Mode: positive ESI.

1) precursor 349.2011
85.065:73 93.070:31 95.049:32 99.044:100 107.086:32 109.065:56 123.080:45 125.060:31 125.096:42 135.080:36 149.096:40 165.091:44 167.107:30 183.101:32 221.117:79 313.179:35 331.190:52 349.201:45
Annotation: Composition C20H29O5+; not identified further. Elutes at 361 s.
Assigned peaks: 349.201: precursor; 331.190: C20H27O4+; 313.179: C20H25O3+; 221.117: C13H17O3+; 109.065: C7H9O+; 107.086: C8H11+; 99.044: C5H7O2+; 95.049: C6H7O+; 93.070: C7H9+; 85.065: C5H9O+

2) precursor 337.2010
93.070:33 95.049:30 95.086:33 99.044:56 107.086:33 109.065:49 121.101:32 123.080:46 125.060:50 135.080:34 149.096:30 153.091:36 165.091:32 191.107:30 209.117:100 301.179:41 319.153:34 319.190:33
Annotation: Composition C19H29O5+; not identified further. Elutes at 362 s.
Assigned peaks: 319.190: C19H27O4+; 301.179: C19H25O3+; 209.117: C12H17O3+; 191.107: C12H15O2+; 109.065: C7H9O+; 107.086: C8H11+; 99.044: C5H7O2+; 95.086: C7H11+; 95.049: C6H7O+; 93.070: C7H9+

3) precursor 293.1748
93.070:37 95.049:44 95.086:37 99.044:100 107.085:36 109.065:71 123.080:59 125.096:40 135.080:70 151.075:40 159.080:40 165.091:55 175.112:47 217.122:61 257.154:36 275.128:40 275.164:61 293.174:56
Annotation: Composition C17H25O4+; not identified further. Elutes at 363 s.
Assigned peaks: 293.174: precursor; 275.164: C17H23O3+; 257.154: C17H21O2+; 217.122: C14H17O2+; 175.112: C12H15O+; 159.080: C11H11O+; 109.065: C7H9O+; 107.085: C8H11+; 99.044: C5H7O2+; 95.086: C7H11+; 95.049: C6H7O+; 93.070: C7H9+

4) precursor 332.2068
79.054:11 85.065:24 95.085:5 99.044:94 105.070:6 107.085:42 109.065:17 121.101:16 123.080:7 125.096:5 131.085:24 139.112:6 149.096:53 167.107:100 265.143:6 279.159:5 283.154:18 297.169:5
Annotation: Composition C16H30NO6+; not identified further. Elutes at 365 s.
Assigned peaks: 283.154: C15H23O5+; 279.159: C16H23O4+; 265.143: C15H21O4+; 139.112: C9H15O+; 131.085: C10H11+; 109.065: C7H9O+; 107.085: C8H11+; 105.070: C8H9+; 99.044: C5H7O2+; 95.085: C7H11+; 85.065: C5H9O+; 79.054: C6H7+

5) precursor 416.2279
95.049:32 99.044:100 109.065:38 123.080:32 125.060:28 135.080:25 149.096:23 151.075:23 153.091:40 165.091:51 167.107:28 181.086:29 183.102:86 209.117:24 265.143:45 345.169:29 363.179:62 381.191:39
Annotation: Likely formula C20H30O8 ([M+NH4]+, ion C20H34NO8+). Elutes at 366 s.
Assigned peaks: 381.191: C20H29O7+; 363.179: C20H27O6+; 345.169: C20H25O5+; 265.143: C15H21O4+; 209.117: C12H17O3+; 181.086: C10H13O3+; 109.065: C7H9O+; 99.044: C5H7O2+; 95.049: C6H7O+

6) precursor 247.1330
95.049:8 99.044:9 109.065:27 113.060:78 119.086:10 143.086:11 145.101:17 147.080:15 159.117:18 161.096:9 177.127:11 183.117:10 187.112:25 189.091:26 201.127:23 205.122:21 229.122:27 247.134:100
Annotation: Composition C15H19O3+; not identified further. Elutes at 366 s.
Assigned peaks: 247.134: precursor; 229.122: C15H17O2+; 205.122: C13H17O2+; 201.127: C14H17O+; 189.091: C12H13O2+; 187.112: C13H15O+; 183.117: C14H15+; 177.127: C12H17O+; 161.096: C11H13O+; 159.117: C12H15+; 147.080: C10H11O+; 143.086: C11H11+; 119.086: C9H11+; 113.060: C6H9O2+; 109.065: C7H9O+; 99.044: C5H7O2+; 95.049: C6H7O+

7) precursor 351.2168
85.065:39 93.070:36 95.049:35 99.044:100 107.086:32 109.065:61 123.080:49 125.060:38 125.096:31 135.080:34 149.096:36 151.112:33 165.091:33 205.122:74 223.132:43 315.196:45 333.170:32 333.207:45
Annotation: Composition C20H31O5+; not identified further. Elutes at 367 s.
Assigned peaks: 333.207: C20H29O4+; 315.196: C20H27O3+; 223.132: C13H19O3+; 205.122: C13H17O2+; 151.112: C10H15O+; 109.065: C7H9O+; 107.086: C8H11+; 99.044: C5H7O2+; 95.049: C6H7O+; 93.070: C7H9+; 85.065: C5H9O+

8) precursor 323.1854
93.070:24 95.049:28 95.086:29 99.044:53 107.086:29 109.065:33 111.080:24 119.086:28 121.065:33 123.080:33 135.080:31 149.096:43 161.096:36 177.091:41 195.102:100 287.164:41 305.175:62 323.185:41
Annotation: Composition C18H27O5+; not identified further. Elutes at 367 s.
Assigned peaks: 323.185: precursor; 305.175: C18H25O4+; 287.164: C18H23O3+; 195.102: C11H15O3+; 177.091: C11H13O2+; 161.096: C11H13O+; 119.086: C9H11+; 111.080: C7H11O+; 109.065: C7H9O+; 107.086: C8H11+; 99.044: C5H7O2+; 95.086: C7H11+; 95.049: C6H7O+; 93.070: C7H9+

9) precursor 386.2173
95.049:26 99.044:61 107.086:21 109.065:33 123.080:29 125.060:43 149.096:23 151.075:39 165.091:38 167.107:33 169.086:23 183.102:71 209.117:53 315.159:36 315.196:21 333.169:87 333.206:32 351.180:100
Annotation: Likely formula C19H28O7 ([M+NH4]+, ion C19H32NO7+). Elutes at 367 s.
Assigned peaks: 351.180: C19H27O6+; 333.169: C19H25O5+; 315.159: C19H23O4+; 209.117: C12H17O3+; 169.086: C9H13O3+; 109.065: C7H9O+; 107.086: C8H11+; 99.044: C5H7O2+; 95.049: C6H7O+

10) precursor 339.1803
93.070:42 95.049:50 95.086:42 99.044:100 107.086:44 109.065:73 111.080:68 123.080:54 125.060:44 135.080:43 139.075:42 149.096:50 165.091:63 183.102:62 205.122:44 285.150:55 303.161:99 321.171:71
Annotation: Composition C18H27O6+; not identified further. Elutes at 368 s.
Assigned peaks: 205.122: C13H17O2+; 111.080: C7H11O+; 109.065: C7H9O+; 107.086: C8H11+; 99.044: C5H7O2+; 95.086: C7H11+; 95.049: C6H7O+; 93.070: C7H9+

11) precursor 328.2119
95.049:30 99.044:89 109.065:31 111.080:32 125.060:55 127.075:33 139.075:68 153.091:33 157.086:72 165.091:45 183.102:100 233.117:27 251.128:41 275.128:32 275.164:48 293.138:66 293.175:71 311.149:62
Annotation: Likely formula C17H26O5 ([M+NH4]+, ion C17H30NO5+). Elutes at 369 s.
Assigned peaks: 293.175: C17H25O4+; 275.164: C17H23O3+; 251.128: C14H19O4+; 233.117: C14H17O3+; 157.086: C8H13O3+; 111.080: C7H11O+; 109.065: C7H9O+; 99.044: C5H7O2+; 95.049: C6H7O+

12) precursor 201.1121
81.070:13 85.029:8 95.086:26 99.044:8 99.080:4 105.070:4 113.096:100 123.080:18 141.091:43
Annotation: Composition C10H17O4+; not identified further. Elutes at 369 s.
Assigned peaks: 141.091: C8H13O2+; 113.096: C7H13O+; 99.044: C5H7O2+; 95.086: C7H11+; 85.029: C4H5O2+; 81.070: C6H9+

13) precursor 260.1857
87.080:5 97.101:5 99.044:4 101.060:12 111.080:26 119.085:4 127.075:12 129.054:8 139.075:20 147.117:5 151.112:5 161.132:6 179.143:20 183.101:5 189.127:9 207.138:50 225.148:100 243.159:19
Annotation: Likely formula C13H22O4 ([M+NH4]+, ion C13H26NO4+). Elutes at 369 s.
Assigned peaks: 243.159: C13H23O4+; 225.148: C13H21O3+; 207.138: C13H19O2+; 189.127: C13H17O+; 179.143: C12H19O+; 161.132: C12H17+; 151.112: C10H15O+; 147.117: C11H15+; 129.054: C6H9O3+; 111.080: C7H11O+; 101.060: C5H9O2+; 99.044: C5H7O2+; 97.101: C7H13+; 87.080: C5H11O+

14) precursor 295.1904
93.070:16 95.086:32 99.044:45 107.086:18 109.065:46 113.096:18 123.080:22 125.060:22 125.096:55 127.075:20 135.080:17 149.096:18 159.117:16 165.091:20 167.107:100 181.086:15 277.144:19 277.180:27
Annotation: Likely formula C17H26O4 ([M+H]+, ion C17H27O4+). Elutes at 369 s.
Assigned peaks: 277.180: C17H25O3+; 181.086: C10H13O3+; 159.117: C12H15+; 113.096: C7H13O+; 109.065: C7H9O+; 107.086: C8H11+; 99.044: C5H7O2+; 95.086: C7H11+; 93.070: C7H9+

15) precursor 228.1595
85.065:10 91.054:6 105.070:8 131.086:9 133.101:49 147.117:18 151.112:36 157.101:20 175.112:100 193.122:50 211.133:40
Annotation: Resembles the [M+NH4]+ spectrum of Isolactarorufin (CC1(C)CC2C(C1)C(C)(O)C13CC1(COC3=O)C2O, m/z 284.1856); the precursor differs by -C3H4O. That gives C12H18O3 ([M+NH4]+). Treat the relationship as a lead only. Elutes at 370 s.
Assigned peaks: 211.133: C12H19O3+; 193.122: C12H17O2+; 175.112: C12H15O+; 157.101: C12H13+; 147.117: C11H15+; 131.086: C10H11+; 105.070: C8H9+; 91.054: C7H7+

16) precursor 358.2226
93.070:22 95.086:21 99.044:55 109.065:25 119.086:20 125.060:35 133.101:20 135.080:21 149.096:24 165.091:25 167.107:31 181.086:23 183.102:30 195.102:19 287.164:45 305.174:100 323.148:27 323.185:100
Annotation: Likely formula C18H28O6 ([M+NH4]+, ion C18H32NO6+). Elutes at 373 s.
Assigned peaks: 323.185: C18H27O5+; 305.174: C18H25O4+; 287.164: C18H23O3+; 195.102: C11H15O3+; 181.086: C10H13O3+; 119.086: C9H11+; 109.065: C7H9O+; 99.044: C5H7O2+; 95.086: C7H11+; 93.070: C7H9+

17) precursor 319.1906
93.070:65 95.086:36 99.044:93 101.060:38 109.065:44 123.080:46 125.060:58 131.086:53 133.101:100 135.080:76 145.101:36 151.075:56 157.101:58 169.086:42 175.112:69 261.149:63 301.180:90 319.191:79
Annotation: Composition C19H27O4+; not identified further. Elutes at 374 s.
Assigned peaks: 319.191: precursor; 301.180: C19H25O3+; 261.149: C16H21O3+; 175.112: C12H15O+; 169.086: C9H13O3+; 157.101: C12H13+; 131.086: C10H11+; 109.065: C7H9O+; 101.060: C5H9O2+; 99.044: C5H7O2+; 95.086: C7H11+; 93.070: C7H9+

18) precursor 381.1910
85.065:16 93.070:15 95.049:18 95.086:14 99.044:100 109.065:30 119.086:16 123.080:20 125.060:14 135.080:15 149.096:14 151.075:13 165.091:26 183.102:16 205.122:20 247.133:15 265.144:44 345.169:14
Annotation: Ion formula probably C20H29O7+. Elutes at 375 s.
Assigned peaks: 345.169: C20H25O5+; 265.144: C15H21O4+; 247.133: C15H19O3+; 205.122: C13H17O2+; 119.086: C9H11+; 109.065: C7H9O+; 99.044: C5H7O2+; 95.086: C7H11+; 95.049: C6H7O+; 93.070: C7H9+; 85.065: C5H9O+

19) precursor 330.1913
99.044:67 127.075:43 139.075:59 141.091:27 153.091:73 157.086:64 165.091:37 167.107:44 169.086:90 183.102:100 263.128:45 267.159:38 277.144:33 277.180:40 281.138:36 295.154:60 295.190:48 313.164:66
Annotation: Composition C16H28NO6+; not identified further. Elutes at 375 s.
Assigned peaks: 313.164: C16H25O6+; 295.154: C16H23O5+; 281.138: C15H21O5+; 277.144: C16H21O4+; 267.159: C15H23O4+; 263.128: C15H19O4+; 169.086: C9H13O3+; 157.086: C8H13O3+; 141.091: C8H13O2+; 99.044: C5H7O2+

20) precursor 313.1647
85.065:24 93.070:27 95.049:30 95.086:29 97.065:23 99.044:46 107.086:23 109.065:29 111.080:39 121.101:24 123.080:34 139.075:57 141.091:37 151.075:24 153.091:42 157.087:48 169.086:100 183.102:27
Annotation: Composition C16H25O6+; not identified further. Possibly an in-source product of scan 19. Elutes at 375 s.
Assigned peaks: 169.086: C9H13O3+; 157.087: C8H13O3+; 141.091: C8H13O2+; 111.080: C7H11O+; 109.065: C7H9O+; 107.086: C8H11+; 99.044: C5H7O2+; 97.065: C6H9O+; 95.086: C7H11+; 95.049: C6H7O+; 93.070: C7H9+; 85.065: C5H9O+

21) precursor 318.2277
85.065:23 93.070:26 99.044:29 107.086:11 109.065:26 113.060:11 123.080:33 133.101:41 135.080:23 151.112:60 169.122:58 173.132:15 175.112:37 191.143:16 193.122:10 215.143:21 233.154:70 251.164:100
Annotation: Likely formula C16H28O5 ([M+NH4]+, ion C16H32NO5+). Elutes at 378 s.
Assigned peaks: 251.164: C15H23O3+; 233.154: C15H21O2+; 215.143: C15H19O+; 191.143: C13H19O+; 173.132: C13H17+; 169.122: C10H17O2+; 151.112: C10H15O+; 113.060: C6H9O2+; 109.065: C7H9O+; 107.086: C8H11+; 99.044: C5H7O2+; 93.070: C7H9+; 85.065: C5H9O+

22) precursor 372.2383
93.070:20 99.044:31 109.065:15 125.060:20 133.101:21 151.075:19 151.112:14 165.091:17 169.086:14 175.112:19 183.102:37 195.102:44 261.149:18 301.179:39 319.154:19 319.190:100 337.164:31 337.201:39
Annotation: Likely formula C19H30O6 ([M+NH4]+, ion C19H34NO6+). Elutes at 382 s.
Assigned peaks: 337.201: C19H29O5+; 319.190: C19H27O4+; 301.179: C19H25O3+; 261.149: C16H21O3+; 195.102: C11H15O3+; 175.112: C12H15O+; 169.086: C9H13O3+; 151.112: C10H15O+; 109.065: C7H9O+; 99.044: C5H7O2+; 93.070: C7H9+

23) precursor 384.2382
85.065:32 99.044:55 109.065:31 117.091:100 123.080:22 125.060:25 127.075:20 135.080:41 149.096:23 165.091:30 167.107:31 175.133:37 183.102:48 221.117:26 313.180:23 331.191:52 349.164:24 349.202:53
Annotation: Likely formula C20H30O6 ([M+NH4]+, ion C20H34NO6+). Elutes at 382 s.
Assigned peaks: 349.202: C20H29O5+; 331.191: C20H27O4+; 313.180: C20H25O3+; 221.117: C13H17O3+; 175.133: C9H19O3+; 117.091: C6H13O2+; 109.065: C7H9O+; 99.044: C5H7O2+; 85.065: C5H9O+

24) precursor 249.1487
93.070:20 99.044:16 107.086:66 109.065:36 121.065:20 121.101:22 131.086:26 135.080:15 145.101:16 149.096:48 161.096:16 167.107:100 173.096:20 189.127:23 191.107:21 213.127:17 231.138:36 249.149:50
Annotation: Composition C15H21O3+; not identified further. Elutes at 382 s.
Assigned peaks: 249.149: precursor; 231.138: C15H19O2+; 213.127: C15H17O+; 191.107: C12H15O2+; 189.127: C13H17O+; 173.096: C12H13O+; 161.096: C11H13O+; 131.086: C10H11+; 109.065: C7H9O+; 107.086: C8H11+; 99.044: C5H7O2+; 93.070: C7H9+

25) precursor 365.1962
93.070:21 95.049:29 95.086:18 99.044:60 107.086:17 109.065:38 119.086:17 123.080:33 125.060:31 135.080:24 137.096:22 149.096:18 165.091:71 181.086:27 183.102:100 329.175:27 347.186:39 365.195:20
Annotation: Composition C20H29O6+; not identified further. Elutes at 383 s.
Assigned peaks: 365.195: precursor; 347.186: C20H27O5+; 329.175: C20H25O4+; 181.086: C10H13O3+; 119.086: C9H11+; 109.065: C7H9O+; 107.086: C8H11+; 99.044: C5H7O2+; 95.086: C7H11+; 95.049: C6H7O+; 93.070: C7H9+

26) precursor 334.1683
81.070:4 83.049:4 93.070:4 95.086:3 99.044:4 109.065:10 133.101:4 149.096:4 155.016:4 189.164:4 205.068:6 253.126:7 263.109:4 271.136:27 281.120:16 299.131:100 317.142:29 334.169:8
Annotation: Likely formula C15H24O5S ([M+NH4]+, ion C15H28NO5S+). Elutes at 383 s.
Assigned peaks: 334.169: precursor; 317.142: C15H25O5S+; 299.131: C15H23O4S+; 281.120: C15H21O3S+; 271.136: C14H23O3S+; 253.126: C14H21O2S+; 205.068: C12H13OS+; 155.016: C7H7O2S+; 109.065: C7H9O+; 99.044: C5H7O2+; 81.070: C6H9+

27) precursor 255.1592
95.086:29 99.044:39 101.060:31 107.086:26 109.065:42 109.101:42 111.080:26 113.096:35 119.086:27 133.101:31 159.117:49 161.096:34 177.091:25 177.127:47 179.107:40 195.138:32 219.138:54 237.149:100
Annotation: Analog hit: 7-methylidene-10-oxo-4-propan-2-ylundec-5-enoic acid | C=C(C=CC(CCC(=O)O)C(C)C)CCC(C)=O | [M+H]+ | delta +1.9793 | +O -CH2. Likely C14H22O4, observed as [M+H]+. The scaffold is a hypothesis. Elutes at 386 s.
Assigned peaks: 237.149: C14H21O3+; 219.138: C14H19O2+; 195.138: C12H19O2+; 179.107: C11H15O2+; 177.127: C12H17O+; 177.091: C11H13O2+; 161.096: C11H13O+; 159.117: C12H15+; 119.086: C9H11+; 111.080: C7H11O+; 109.101: C8H13+; 109.065: C7H9O+; 107.086: C8H11+; 101.060: C5H9O2+; 99.044: C5H7O2+; 95.086: C7H11+

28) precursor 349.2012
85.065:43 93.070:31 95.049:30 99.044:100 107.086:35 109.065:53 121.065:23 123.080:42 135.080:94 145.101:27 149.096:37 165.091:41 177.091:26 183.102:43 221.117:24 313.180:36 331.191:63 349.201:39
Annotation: Composition C20H29O5+; not identified further. Elutes at 386 s.
Assigned peaks: 349.201: precursor; 331.191: C20H27O4+; 313.180: C20H25O3+; 221.117: C13H17O3+; 177.091: C11H13O2+; 109.065: C7H9O+; 107.086: C8H11+; 99.044: C5H7O2+; 95.049: C6H7O+; 93.070: C7H9+; 85.065: C5H9O+

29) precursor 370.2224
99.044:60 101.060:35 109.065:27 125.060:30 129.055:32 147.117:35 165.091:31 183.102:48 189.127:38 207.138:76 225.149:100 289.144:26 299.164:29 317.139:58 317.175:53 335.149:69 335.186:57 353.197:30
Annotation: Likely formula C19H28O6 ([M+NH4]+, ion C19H32NO6+). Elutes at 389 s.
Assigned peaks: 353.197: C19H29O6+; 335.186: C19H27O5+; 317.175: C19H25O4+; 299.164: C19H23O3+; 289.144: C17H21O4+; 225.149: C13H21O3+; 207.138: C13H19O2+; 189.127: C13H17O+; 147.117: C11H15+; 129.055: C6H9O3+; 109.065: C7H9O+; 101.060: C5H9O2+; 99.044: C5H7O2+

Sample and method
Source given for the study: environmental samples
Mass spectrometer: Q Exactive
Study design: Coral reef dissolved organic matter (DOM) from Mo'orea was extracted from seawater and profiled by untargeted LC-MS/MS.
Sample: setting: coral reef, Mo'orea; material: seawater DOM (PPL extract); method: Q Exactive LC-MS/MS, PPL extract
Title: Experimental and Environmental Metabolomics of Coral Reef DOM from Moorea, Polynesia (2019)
